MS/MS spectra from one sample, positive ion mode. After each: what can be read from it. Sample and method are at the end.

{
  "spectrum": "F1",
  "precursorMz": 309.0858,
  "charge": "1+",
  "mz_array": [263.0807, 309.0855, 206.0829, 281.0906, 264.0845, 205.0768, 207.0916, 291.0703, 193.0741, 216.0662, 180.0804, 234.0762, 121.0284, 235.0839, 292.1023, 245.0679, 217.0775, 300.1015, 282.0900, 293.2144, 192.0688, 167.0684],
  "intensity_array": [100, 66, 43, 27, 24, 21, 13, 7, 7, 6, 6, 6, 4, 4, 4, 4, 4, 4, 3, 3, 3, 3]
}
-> C17H13N2O4+; most likely C17H12N2O4 as [M+H]+. No structure assigned. Class: Harmala alkaloids. Estimated probability 0.96. Eluted at 3.9 min.
Peaks: 121.0284 = C7H5O2+ | 180.0804 = C13H10N+ | 206.0829 = C14H10N2+• | 207.0916 = C14H11N2+ | 263.0807 = C16H11N2O2+ | 281.0906 = C16H13N2O3+ | 309.0855 = precursor
Ranked candidates for C17H12N2O4 [M+H]+: Flazin, O=C(O)c1cc2c([nH]c3ccccc32)c(-c2ccc(CO)o2)n1: 0.62 | other: 0.38

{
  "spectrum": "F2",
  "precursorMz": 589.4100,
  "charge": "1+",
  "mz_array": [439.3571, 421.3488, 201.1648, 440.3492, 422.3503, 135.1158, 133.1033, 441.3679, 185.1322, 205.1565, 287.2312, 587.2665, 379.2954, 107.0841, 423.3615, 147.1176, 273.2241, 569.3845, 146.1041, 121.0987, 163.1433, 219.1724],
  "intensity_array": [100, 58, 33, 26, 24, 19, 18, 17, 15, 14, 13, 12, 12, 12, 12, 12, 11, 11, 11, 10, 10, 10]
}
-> The ion is C35H57O7+. Class: Prenol lipids. Estimated probability 0.96. Eluted at 5.9 min.
Peaks: 107.0841 = C8H11+ | 135.1158 = C10H15+ | 185.1322 = C14H17+ | 219.1724 = C15H23O+ | 421.3488 = C23H49O6+ | 423.3615 = C30H47O+ | 439.3571 = C30H47O2+

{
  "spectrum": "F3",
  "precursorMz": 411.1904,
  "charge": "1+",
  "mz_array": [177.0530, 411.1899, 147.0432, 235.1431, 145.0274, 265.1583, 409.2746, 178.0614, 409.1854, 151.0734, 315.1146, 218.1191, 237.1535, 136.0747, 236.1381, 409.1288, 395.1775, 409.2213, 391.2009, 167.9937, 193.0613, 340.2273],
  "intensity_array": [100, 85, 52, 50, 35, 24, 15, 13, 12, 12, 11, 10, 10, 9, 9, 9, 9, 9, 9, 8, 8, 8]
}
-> C23H27N2O5+; most likely C23H26N2O5 as [M+H]+. No structure assigned. Class: Cinnamic acids and derivatives. Estimated probability 0.91. Eluted at 3.6 min.
Peaks: 136.0747 = C8H10NO+ | 145.0274 = C9H5O2+ | 147.0432 = C9H7O2+ | 177.0530 = C10H9O3+ | 178.0614 = C10H10O3+• | 235.1431 = C13H19N2O2+ | 265.1583 = C19H21O+ | 411.1899 = precursor
Ranked candidates for C23H26N2O5 [M+H]+: COc1cc(C=CC(=O)NCCCCNC(=O)C=Cc2ccc(O)cc2)ccc1O: 0.38 | Coumaroyl feruloylputrescine, COc1cc(C=CC(=O)N(CCCCN)C(=O)C=Cc2ccc(O)cc2)ccc1O: 0.04 | other: 0.58

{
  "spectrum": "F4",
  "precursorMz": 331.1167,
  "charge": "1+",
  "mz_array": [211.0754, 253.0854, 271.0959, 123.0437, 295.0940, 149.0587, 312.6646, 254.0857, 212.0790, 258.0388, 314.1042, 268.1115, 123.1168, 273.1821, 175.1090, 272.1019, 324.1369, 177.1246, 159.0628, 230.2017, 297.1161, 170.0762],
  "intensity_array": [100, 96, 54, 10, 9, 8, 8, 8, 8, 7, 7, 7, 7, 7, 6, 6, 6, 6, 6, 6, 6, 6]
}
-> The ion is C18H19O6+. Estimated probability 0.98. Eluted at 4.0 min.
Peaks: 123.0437 = C7H7O2+ | 149.0587 = C9H9O2+ | 211.0754 = C14H11O2+ | 253.0854 = C16H13O3+ | 271.0959 = C16H15O4+ | 295.0940 = C18H15O4+

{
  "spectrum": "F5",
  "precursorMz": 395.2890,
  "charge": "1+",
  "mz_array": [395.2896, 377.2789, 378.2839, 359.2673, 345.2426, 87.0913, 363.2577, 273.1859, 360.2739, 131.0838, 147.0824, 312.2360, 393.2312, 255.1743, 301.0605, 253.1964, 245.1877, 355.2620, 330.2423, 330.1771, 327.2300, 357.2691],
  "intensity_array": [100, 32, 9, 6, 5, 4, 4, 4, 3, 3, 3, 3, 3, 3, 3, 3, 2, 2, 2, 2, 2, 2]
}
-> The ion is C22H39N2O4+. Estimated probability 0.98. Eluted at 4.9 min.
Peaks: 87.0913 = C4H11N2+ | 330.2423 = C21H32NO2+ | 359.2673 = C22H35N2O2+ | 377.2789 = C22H37N2O3+ | 395.2896 = precursor

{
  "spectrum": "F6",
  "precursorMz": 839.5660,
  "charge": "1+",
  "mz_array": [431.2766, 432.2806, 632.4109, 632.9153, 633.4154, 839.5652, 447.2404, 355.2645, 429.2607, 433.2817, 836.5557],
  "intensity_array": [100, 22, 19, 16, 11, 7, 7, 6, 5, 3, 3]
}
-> Formula only (level 4): ion C48H80NaO10+; adduct uncertain. Eluted at 5.2 min.

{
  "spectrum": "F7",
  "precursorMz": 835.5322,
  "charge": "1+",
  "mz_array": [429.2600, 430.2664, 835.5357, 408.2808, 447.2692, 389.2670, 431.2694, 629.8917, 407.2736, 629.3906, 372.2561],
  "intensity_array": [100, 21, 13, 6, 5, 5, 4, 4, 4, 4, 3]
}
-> The ion is C48H76NaO10+. Class: Steroids and steroid derivatives. Estimated probability 0.97. Eluted at 5.5 min.
Peaks: 389.2670 = C24H37O4+ | 430.2664 = C24H39NaO5+• | 447.2692 = C24H40NaO6+

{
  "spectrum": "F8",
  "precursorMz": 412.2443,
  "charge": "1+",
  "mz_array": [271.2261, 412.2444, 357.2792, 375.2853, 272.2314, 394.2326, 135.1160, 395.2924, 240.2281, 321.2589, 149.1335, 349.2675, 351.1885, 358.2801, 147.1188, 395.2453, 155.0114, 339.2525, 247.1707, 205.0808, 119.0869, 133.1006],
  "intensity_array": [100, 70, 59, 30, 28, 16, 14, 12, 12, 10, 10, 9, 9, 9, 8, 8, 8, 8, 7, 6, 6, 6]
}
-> Level 3: LPE 13:0 | C18H38NO7P | [M+H]+. The spectrum gives chain length, not branching or attachment site. Eluted at 6.1 min.
Peaks: 133.1006 = C10H13+ | 135.1160 = C10H15+ | 271.2261 = C16H31O3+ | 394.2326 = C18H37NO6P+ | 412.2444 = precursor

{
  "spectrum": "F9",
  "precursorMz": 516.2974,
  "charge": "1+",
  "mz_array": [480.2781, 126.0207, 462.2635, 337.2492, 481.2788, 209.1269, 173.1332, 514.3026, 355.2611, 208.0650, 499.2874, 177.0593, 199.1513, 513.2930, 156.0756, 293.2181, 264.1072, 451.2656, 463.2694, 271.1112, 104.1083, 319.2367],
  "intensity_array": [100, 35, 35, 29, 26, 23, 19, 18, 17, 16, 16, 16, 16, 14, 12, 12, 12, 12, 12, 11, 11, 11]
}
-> The ion is C26H46NO7S+. Class: Steroids and steroid derivatives. Estimated probability 1.00. Eluted at 3.9 min.
Peaks: 126.0207 = C2H8NO3S+ | 177.0593 = C10H11NS+• | 199.1513 = C12H23S+ | 264.1072 = C10H18NO7+ | 271.1112 = C20H15O+ | 355.2611 = C24H35O2+ | 451.2656 = C25H39O7+ | 480.2781 = C26H42NO5S+
Ranked candidates for C26H45NO7S [M+H]+: taurohyocholic acid, CC(CCC(=O)NCCS(=O)(=O)O)C1CCC2C3C(O)C(O)C4CC(O)CCC4(C)C3CCC12C: 0.14 | CC(CCC(=O)NCCS(=O)(=O)O)C1CCC2C3(O)CCC4CC(O)CCC4(C)C3CC(O)C12C: 0.08 | other: 0.78

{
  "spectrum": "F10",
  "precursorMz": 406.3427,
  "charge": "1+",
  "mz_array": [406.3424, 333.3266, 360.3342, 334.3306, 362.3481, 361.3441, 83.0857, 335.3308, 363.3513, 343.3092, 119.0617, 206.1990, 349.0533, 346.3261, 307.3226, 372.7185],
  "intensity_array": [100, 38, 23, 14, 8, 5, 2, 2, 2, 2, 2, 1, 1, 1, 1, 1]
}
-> C24H44N3O2+; most likely C24H43N3O2 as [M+H]+. No structure assigned. Class: Carboxylic acids and derivatives. Estimated probability 0.96. Eluted at 6.9 min.
Peaks: 83.0857 = C6H11+ | 333.3266 = C22H41N2+ | 343.3092 = C23H39N2+ | 360.3342 = C23H42N3+ | 361.3441 = C23H43N3+• | 406.3424 = precursor

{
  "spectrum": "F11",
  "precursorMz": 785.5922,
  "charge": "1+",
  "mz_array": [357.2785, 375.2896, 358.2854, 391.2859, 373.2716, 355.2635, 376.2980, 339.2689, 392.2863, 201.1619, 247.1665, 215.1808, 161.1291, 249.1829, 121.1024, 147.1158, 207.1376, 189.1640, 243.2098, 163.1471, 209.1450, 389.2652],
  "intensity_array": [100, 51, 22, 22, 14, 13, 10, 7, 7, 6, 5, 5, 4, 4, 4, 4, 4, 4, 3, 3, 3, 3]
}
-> The ion is C48H81O8+. Class: Steroids and steroid derivatives. Estimated probability 1.00. Eluted at 5.9 min.
Peaks: 147.1158 = C11H15+ | 249.1829 = C16H25O2+ | 355.2635 = C24H35O2+ | 357.2785 = C24H37O2+ | 358.2854 = C24H38O2+• | 373.2716 = C24H37O3+ | 375.2896 = C24H39O3+

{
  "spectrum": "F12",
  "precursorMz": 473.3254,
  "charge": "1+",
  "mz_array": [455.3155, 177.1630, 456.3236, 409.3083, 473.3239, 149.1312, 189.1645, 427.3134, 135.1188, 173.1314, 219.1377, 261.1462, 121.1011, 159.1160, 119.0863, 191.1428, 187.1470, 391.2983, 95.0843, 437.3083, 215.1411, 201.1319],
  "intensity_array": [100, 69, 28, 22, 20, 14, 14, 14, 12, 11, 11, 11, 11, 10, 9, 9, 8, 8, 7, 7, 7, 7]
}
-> The ion is C29H45O5+. Estimated probability 1.00. Eluted at 6.7 min.
Peaks: 95.0843 = C7H11+ | 121.1011 = C9H13+ | 149.1312 = C11H17+ | 159.1160 = C12H15+ | 173.1314 = C13H17+ | 177.1630 = C13H21+ | 187.1470 = C14H19+ | 191.1428 = C13H19O+ | 215.1411 = C15H19O+ | 219.1377 = C14H19O2+ | 261.1462 = C16H21O3+ | 391.2983 = C28H39O+ | 409.3083 = C28H41O2+ | 455.3155 = C29H43O4+ | 456.3236 = C29H44O4+• | 473.3239 = precursor

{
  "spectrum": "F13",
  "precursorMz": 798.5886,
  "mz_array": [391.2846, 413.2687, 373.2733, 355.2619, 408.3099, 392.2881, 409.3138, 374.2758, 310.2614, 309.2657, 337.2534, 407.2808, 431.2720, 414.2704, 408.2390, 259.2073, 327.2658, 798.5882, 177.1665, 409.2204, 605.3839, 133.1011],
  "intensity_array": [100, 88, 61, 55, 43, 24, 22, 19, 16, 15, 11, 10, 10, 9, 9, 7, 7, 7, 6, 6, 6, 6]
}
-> Unknown. Eluted at 6.2 min.

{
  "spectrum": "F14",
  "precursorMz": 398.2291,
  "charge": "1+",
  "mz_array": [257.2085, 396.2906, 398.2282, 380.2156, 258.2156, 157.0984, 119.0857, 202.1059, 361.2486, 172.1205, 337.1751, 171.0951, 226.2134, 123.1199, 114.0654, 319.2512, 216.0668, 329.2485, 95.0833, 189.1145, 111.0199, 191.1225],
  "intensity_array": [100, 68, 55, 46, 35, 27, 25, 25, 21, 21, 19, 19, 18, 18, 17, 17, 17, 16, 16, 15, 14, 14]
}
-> LPE 12:0, C17H36NO7P, [M+H]+; lysophosphatidylethanolamine by its class-specific fragments. Branching and the place of the chain on the backbone are not determined. Eluted at 5.7 min.
Peaks: 111.0199 = C2H8O3P+ | 119.0857 = C9H11+ | 189.1145 = C12H15NO+• | 202.1059 = C9H16NO4+ | 337.1751 = C15H30O6P+ | 398.2282 = precursor

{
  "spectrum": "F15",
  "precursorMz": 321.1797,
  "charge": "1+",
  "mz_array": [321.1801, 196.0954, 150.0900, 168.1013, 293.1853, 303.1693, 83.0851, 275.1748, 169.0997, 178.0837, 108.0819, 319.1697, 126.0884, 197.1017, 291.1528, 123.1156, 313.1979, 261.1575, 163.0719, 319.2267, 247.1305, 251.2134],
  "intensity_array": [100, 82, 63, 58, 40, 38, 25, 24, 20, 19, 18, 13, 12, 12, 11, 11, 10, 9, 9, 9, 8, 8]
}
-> C17H25N2O4+; most likely C17H24N2O4 as [M+H]+. No structure assigned. Estimated probability 0.72. Eluted at 3.8 min.
Peaks: 83.0851 = C6H11+ | 123.1156 = C9H15+ | 150.0900 = C9H12NO+ | 168.1013 = C9H14NO2+ | 169.0997 = C13H13+ | 196.0954 = C10H14NO3+ | 261.1575 = C15H21N2O2+ | 275.1748 = C16H23N2O2+ | 293.1853 = C16H25N2O3+ | 303.1693 = C17H23N2O3+ | 321.1801 = precursor

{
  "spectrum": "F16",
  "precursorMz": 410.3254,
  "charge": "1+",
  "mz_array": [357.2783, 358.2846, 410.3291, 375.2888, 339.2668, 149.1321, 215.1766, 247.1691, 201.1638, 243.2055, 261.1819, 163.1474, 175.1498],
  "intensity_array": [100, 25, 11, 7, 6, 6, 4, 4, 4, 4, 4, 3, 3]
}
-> ChenoDeoxyCholic acid, CC(CCC(=O)O)C1CCC2C3C(O)CC4CC(O)CCC4(C)C3CCC12C or a close isomer (C24H40O4, [M+NH4]+). Class: Steroids and steroid derivatives. Estimated probability 0.92. Eluted at 6.7 min.
Peaks: 149.1321 = C11H17+ | 339.2668 = C24H35O+ | 357.2783 = C24H37O2+ | 375.2888 = C24H39O3+ | 410.3291 = precursor
Ranked candidates for C24H40O4 [M+NH4]+: Deoxycholic acid, CC(CCC(=O)O)C1CCC2C3CCC4CC(O)CCC4(C)C3CC(O)C12C: 0.30 | ChenoDeoxyCholic acid, CC(CCC(=O)O)C1CCC2C3C(O)CC4CC(O)CCC4(C)C3CCC12C: 0.11 | Hyodeoxycholic acid, CC(CCC(=O)O)C1CCC2C3CC(O)C4CC(O)CCC4(C)C3CCC12C: 0.09 | 11beta,12beta-Dihydroxy-5beta-cholan-24-oic Acid, CC(CCC(=O)O)C1CCC2C3CCC4CCCCC4(C)C3C(O)C(O)C12C: 0.05 | CC(CCC(=O)O)C1CCC2C3CCC4CC(O)CCC4(C)C3C(O)CC12C: 0.05 | other: 0.40

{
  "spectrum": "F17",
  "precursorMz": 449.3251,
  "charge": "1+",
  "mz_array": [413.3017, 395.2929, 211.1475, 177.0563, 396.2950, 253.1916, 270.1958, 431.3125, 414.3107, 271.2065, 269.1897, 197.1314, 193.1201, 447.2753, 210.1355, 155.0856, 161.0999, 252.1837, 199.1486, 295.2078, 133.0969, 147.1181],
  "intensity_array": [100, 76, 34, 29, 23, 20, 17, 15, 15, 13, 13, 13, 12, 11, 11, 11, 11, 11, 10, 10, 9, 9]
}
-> The ion is C27H45O5+. Class: Steroids and steroid derivatives. Estimated probability 0.99. Eluted at 4.5 min.
Peaks: 155.0856 = C12H11+ | 197.1314 = C15H17+ | 211.1475 = C16H19+ | 270.1958 = C19H26O+• | 395.2929 = C27H39O2+ | 413.3017 = C27H41O3+ | 414.3107 = C27H42O3+• | 431.3125 = C27H43O4+
Ranked candidates for C27H46O6 [M+H-H2O]+: CC(CCCC(C)C1C(O)CC2C3C(O)CC4CC(O)CCC4(C)C3CC(O)C21C)C(=O)O: 0.10 | other: 0.90

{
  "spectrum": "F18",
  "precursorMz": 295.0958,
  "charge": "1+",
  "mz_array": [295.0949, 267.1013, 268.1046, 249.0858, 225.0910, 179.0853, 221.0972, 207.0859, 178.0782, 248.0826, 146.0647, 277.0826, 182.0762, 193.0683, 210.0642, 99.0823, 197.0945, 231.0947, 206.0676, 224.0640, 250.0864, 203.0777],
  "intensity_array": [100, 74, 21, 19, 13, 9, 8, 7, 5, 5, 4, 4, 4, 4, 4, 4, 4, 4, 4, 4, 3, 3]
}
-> The ion is C18H15O4+. Estimated probability 0.97. Eluted at 3.4 min.
Peaks: 179.0853 = C14H11+ | 197.0945 = C14H13O+ | 225.0910 = C15H13O2+ | 267.1013 = C17H15O3+ | 295.0949 = precursor

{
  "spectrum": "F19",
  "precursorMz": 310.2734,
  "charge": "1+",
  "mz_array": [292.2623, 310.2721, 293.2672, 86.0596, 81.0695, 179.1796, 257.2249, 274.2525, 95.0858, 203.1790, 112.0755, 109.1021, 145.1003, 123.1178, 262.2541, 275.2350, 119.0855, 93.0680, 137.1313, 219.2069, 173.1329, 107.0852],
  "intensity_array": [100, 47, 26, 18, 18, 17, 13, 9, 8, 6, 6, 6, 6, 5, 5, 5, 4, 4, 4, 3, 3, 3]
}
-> The ion is C19H36NO2+. Estimated probability 1.00. Eluted at 6.5 min.
Peaks: 81.0695 = C6H9+ | 86.0596 = C4H8NO+ | 95.0858 = C7H11+ | 112.0755 = C6H10NO+ | 119.0855 = C9H11+ | 145.1003 = C11H13+ | 179.1796 = C13H23+ | 257.2249 = C19H29+ | 274.2525 = C19H32N+ | 275.2350 = C19H31O+ | 292.2623 = C19H34NO+ | 310.2721 = precursor

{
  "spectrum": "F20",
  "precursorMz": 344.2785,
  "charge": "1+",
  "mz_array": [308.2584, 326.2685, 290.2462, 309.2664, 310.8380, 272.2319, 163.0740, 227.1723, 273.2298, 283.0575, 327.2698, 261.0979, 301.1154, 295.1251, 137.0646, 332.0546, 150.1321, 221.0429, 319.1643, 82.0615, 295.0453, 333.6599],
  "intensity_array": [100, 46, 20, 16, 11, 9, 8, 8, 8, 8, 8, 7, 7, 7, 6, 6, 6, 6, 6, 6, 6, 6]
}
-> The ion is C19H38NO4+. Estimated probability 0.98. Eluted at 4.1 min.
Peaks: 163.0740 = C10H11O2+ | 290.2462 = C19H32NO+ | 308.2584 = C19H34NO2+ | 326.2685 = C19H36NO3+

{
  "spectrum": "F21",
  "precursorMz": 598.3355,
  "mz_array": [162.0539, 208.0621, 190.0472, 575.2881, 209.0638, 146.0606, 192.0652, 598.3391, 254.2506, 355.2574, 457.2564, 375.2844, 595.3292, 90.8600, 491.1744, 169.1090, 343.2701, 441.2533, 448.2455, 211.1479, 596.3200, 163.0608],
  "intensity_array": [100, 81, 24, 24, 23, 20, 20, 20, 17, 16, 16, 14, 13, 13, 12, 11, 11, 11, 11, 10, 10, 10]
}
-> Unassigned. Eluted at 6.0 min.

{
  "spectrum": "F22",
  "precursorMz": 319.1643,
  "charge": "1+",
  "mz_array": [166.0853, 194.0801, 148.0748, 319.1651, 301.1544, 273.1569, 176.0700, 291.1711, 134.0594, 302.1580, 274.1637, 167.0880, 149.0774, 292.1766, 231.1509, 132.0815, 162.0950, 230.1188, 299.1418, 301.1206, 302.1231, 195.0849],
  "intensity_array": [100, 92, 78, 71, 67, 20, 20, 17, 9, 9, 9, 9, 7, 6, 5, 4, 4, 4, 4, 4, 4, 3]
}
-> C17H23N2O4+; most likely C17H22N2O4 as [M+H]+. No structure assigned. Estimated probability 0.94. Eluted at 3.5 min.
Peaks: 134.0594 = C8H8NO+ | 148.0748 = C9H10NO+ | 166.0853 = C9H12NO2+ | 176.0700 = C10H10NO2+ | 194.0801 = C10H12NO3+ | 301.1544 = C17H21N2O3+ | 319.1651 = precursor

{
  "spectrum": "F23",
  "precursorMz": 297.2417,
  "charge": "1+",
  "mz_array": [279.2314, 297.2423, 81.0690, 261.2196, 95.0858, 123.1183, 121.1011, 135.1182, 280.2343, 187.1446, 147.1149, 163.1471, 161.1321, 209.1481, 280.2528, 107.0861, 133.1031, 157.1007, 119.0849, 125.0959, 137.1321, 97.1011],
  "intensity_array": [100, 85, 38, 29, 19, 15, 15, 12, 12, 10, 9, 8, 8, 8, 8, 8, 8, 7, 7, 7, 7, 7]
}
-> The ion is C18H33O3+. May be an in-source fragment. Estimated probability 1.00. Eluted at 6.1 min.
Peaks: 81.0690 = C6H9+ | 95.0858 = C7H11+ | 97.1011 = C7H13+ | 107.0861 = C8H11+ | 119.0849 = C9H11+ | 121.1011 = C9H13+ | 125.0959 = C8H13O+ | 137.1321 = C10H17+ | 157.1007 = C12H13+ | 161.1321 = C12H17+ | 163.1471 = C12H19+ | 261.2196 = C18H29O+ | 279.2314 = C18H31O2+ | 297.2423 = precursor

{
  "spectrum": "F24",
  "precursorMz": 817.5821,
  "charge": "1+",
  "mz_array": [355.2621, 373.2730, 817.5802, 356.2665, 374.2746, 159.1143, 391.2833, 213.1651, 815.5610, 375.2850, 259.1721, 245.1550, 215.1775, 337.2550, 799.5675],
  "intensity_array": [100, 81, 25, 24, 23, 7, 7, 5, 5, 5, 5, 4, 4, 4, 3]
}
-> The ion is C48H81O10+. Class: Steroids and steroid derivatives. Estimated probability 1.00. Eluted at 5.6 min.
Peaks: 355.2621 = C24H35O2+ | 373.2730 = C24H37O3+ | 391.2833 = C24H39O4+ | 817.5802 = precursor
Ranked candidates for C24H40O5 [2M+H]+: cholic acid, CC(CCC(=O)O)C1CCC2C3C(O)CC4CC(O)CCC4(C)C3CC(O)C12C: 0.30 | other: 0.70

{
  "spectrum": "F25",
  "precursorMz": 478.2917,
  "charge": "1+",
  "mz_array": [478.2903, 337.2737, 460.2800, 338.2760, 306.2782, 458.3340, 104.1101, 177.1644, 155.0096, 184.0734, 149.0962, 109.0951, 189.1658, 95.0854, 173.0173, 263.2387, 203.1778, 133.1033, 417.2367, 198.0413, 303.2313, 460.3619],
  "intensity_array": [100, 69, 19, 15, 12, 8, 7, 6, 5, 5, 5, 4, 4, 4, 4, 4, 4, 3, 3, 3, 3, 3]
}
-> The ion is C23H45NO7P+. Class: Glycerophospholipids. Estimated probability 0.99. Eluted at 7.1 min.
Peaks: 95.0854 = C7H11+ | 149.0962 = C10H13O+ | 155.0096 = C3H8O5P+ | 184.0734 = C5H15NO4P+ | 203.1778 = C15H23+ | 303.2313 = C20H31O2+ | 306.2782 = C20H36NO+ | 337.2737 = C21H37O3+ | 417.2367 = C21H38O6P+ | 460.2800 = C23H43NO6P+ | 478.2903 = precursor

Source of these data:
Organism or sample type: Mus musculus
Instrument: Bruker impact HD (Q-TOF)
Preparation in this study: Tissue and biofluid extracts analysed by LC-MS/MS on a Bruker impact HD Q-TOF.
This injection: time: embryonic day 17.5
Data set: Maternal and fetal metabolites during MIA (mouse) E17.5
